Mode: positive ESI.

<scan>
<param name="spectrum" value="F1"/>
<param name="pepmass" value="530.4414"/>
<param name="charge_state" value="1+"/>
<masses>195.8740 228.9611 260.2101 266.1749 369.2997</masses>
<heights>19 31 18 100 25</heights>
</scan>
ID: Ion formula C30H60NO6+; adduct and structure open. tR 1299 s. CE 23.
Peak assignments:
369.2997 C22H41O4+
266.1749 C15H24NO3+

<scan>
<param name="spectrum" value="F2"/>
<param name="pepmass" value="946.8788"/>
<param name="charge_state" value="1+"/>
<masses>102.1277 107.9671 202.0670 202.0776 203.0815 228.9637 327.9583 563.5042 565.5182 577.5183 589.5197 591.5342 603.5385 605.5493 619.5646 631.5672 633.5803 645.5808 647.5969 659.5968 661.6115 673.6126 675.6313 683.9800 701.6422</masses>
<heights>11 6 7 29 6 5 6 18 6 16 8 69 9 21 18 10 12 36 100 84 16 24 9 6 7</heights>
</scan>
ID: Ion formula C60H116NO6+; adduct and structure open. tR 798 s. CE 23.
Peak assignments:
701.6422 C46H85O4+
673.6126 C44H81O4+
661.6115 C43H81O4+
659.5968 C43H79O4+
647.5969 C42H79O4+
645.5808 C42H77O4+
633.5803 C41H77O4+
631.5672 C41H75O4+
619.5646 C40H75O4+
605.5493 C39H73O4+
591.5342 C38H71O4+
589.5197 C38H69O4+
577.5183 C37H69O4+
565.5182 C36H69O4+
563.5042 C36H67O4+

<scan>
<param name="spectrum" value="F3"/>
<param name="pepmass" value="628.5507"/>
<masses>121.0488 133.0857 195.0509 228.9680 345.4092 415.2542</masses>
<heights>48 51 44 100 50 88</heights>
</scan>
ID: Unknown. tR 1264 s. CE 23.

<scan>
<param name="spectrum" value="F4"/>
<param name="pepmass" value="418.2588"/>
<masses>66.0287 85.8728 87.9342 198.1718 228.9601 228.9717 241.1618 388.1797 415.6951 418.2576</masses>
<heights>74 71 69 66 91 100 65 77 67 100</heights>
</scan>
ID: No confident match or formula. tR 892 s. CE 23.

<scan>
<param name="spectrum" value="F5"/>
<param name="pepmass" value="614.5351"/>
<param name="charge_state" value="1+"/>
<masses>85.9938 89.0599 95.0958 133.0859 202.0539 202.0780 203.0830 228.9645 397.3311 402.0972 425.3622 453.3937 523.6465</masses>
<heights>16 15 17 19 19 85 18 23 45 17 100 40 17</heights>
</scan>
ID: Ion formula probably C36H72NO6+. tR 843 s. CE 23.
Peak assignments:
453.3937 C28H53O4+
425.3622 C26H49O4+
397.3311 C24H45O4+

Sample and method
Sample origin: Homo sapiens
Instrument: Thermo Orbitrap Exploris 240
This injection: treatment: mock infection; strain: HFF-hTERT fibroblasts; material: cultured fibroblast cells; time: 48 hours post infection; chromatography: Reversed phase; Phenomenex Kinetex C18 (100 x 2.1mm,2.6um)
Study: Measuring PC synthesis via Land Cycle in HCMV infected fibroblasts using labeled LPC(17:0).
